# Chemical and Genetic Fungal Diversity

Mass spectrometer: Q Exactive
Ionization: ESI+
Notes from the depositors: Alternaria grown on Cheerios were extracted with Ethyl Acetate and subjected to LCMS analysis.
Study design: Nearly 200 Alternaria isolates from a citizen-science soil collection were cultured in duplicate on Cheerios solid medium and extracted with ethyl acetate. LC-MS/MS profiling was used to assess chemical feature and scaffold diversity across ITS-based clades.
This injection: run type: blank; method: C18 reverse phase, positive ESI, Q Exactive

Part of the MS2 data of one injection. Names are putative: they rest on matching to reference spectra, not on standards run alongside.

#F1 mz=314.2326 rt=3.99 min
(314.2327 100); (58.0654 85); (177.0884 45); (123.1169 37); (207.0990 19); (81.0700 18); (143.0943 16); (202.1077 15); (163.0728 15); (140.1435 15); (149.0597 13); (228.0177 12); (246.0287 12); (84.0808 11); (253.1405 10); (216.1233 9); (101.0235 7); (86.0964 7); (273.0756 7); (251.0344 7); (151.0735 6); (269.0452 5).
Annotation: Composition C17H32NO4+; not identified further.
Assigned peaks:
- 58.0654 C3H8N+
- 81.0700 C6H9+
- 84.0808 C5H10N+
- 86.0964 C5H12N+
- 101.0235 C4H5O3+
- 123.1169 C9H15+
- 140.1435 C9H18N+
- 149.0597 C9H9O2+
- 202.1077 C9H16NO4+
- 216.1233 C10H18NO4+ (C7H14 lost)
- 314.2327 C17H32NO4+ precursor

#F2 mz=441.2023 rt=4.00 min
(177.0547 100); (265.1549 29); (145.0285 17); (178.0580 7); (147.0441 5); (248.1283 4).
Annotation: C24H28N2O6, seen as [M+H]+. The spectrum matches Diferuloyl putrescine, COc1cc(C=CC(=O)NCCCCNC(=O)C=Cc2ccc(O)c(OC)c2)ccc1O (MSI level 2).
Assigned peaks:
- 145.0285 C9H5O2+
- 177.0547 C10H9O3+ feruloyl acylium
- 248.1283 C14H18NO3+
- 265.1549 C14H21N2O3+

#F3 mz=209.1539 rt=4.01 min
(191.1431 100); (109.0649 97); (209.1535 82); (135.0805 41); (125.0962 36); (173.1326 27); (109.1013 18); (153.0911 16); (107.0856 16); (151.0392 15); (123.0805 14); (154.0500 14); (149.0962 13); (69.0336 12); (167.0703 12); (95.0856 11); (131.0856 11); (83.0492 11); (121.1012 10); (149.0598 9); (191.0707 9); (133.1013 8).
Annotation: Composition C13H21O2+; not identified further.
Assigned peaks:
- 69.0336 C4H5O+
- 83.0492 C5H7O+
- 95.0856 C7H11+
- 107.0856 C8H11+
- 109.0649 C7H9O+
- 109.1013 C8H13+
- 121.1012 C9H13+ (C4H8O2 lost)
- 123.0805 C8H11O+ (C5H10O lost)
- 125.0962 C8H13O+ (C5H8O lost)
- 131.0856 C10H11+ (C3H10O2 lost)
- 133.1013 C10H13+ (C3H8O2 lost)
- 135.0805 C9H11O+ (C4H10O lost)
- 149.0962 C10H13O+ (C3H8O lost)
- 153.0911 C9H13O2+ (C4H8 lost)
- 173.1326 C13H17+ (2 H2O lost)
- 191.1431 C13H19O+ (H2O lost)
- 209.1535 C13H21O2+ precursor

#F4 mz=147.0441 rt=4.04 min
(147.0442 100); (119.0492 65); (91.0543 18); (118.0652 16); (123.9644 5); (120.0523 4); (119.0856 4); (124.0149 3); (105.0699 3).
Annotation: Composition C9H7O2+; not identified further.
Assigned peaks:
- 91.0543 C7H7+ (C2O2 lost)
- 119.0492 C8H7O+ (CO lost)
- 147.0442 C9H7O2+ precursor

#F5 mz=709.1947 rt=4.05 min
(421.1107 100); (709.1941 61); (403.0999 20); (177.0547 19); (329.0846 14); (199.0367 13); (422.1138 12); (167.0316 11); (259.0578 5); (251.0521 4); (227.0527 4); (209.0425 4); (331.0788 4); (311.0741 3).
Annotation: Ion C30H38NaO18+, likely [M+Na]+ of C30H38O18; structure open.
Structure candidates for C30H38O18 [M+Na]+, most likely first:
- 15% COc1cc(C=CC(=O)OCC2OC(COC(C)=O)(OC3OC(COC(C)=O)C(OC(C)=O)C(OC(C)=O)C3O)C(O)C2O)ccc1O (in silico)
- 5% COc1cc(C=CC(=O)OC2C(O)C(CO)OC2(COC(C)=O)OC2OC(COC(C)=O)C(O)C(OC(C)=O)C2OC(C)=O)ccc1O
- 5% COc1cc(C=CC(=O)OCC2OC(COC(C)=O)(OC3OC(COC(C)=O)C(OC(C)=O)C(O)C3OC(C)=O)C(O)C2O)ccc1O
- 75% other
Assigned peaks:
- 167.0316 C6H8NaO4+
- 177.0547 C10H9O3+
- 199.0367 C10H8NaO3+
- 227.0527 C8H12NaO6+
- 251.0521 C10H12NaO6+
- 259.0578 C12H12NaO5+
- 329.0846 C12H18NaO9+
- 403.0999 C18H20NaO9+
- 421.1107 C18H22NaO10+
- 709.1941 C30H38NaO18+ precursor

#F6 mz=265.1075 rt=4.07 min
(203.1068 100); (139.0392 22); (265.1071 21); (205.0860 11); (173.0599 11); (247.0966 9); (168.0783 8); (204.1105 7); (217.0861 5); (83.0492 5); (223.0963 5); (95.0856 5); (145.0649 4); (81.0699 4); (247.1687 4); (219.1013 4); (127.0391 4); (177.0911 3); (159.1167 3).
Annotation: Composition C14H17O5+; not identified further.
Assigned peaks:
- 83.0492 C5H7O+
- 95.0856 C7H11+
- 139.0392 C7H7O3+
- 145.0649 C10H9O+
- 173.0599 C11H9O2+ (C3H8O3 lost)
- 203.1068 C13H15O2+ (CH2O3 lost)
- 205.0860 C12H13O3+ (C2H4O2 lost)
- 217.0861 C13H13O3+ (CH4O2 lost)
- 223.0963 C12H15O4+ (C2H2O lost)
- 247.0966 C14H15O4+ (H2O lost)
- 265.1071 C14H17O5+ precursor

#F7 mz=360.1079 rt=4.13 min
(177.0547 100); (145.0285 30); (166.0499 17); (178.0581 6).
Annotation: Ion C18H18NO7+, likely [M+H]+ of C18H17NO7; structure open. Class: Cinnamic acids and derivatives.
Assigned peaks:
- 145.0285 C9H5O2+
- 166.0499 C8H8NO3+
- 177.0547 C10H9O3+

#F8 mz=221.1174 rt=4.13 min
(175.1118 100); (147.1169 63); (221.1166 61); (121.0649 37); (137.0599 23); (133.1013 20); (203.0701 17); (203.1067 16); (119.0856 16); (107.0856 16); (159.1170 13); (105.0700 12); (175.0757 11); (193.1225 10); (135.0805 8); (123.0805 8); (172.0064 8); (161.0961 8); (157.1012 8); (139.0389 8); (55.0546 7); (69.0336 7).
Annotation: Ion C13H17O3+, likely [M+H]+ of C13H16O3; structure open.
Assigned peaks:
- 55.0546 C4H7+
- 69.0336 C4H5O+
- 105.0700 C8H9+
- 107.0856 C8H11+
- 119.0856 C9H11+
- 121.0649 C8H9O+
- 123.0805 C8H11O+ (C5H6O2 lost)
- 133.1013 C10H13+ (C3H4O3 lost)
- 135.0805 C9H11O+ (C4H6O2 lost)
- 137.0599 C8H9O2+ (C5H8O lost)
- 139.0389 C7H7O3+ (C6H10 lost)
- 147.1169 C11H15+ (C2H2O3 lost)
- 157.1012 C12H13+ (CH2O2 + H2O lost)
- 159.1170 C12H15+ (CH2O3 lost)
- 161.0961 C11H13O+ (C2H4O2 lost)
- 175.0757 C11H11O2+ (C2H6O lost)
- 175.1118 C12H15O+ (CH2O2 lost)
- 193.1225 C12H17O2+ (CO lost)
- 203.1067 C13H15O2+ (H2O lost)
- 221.1166 C13H17O3+ precursor
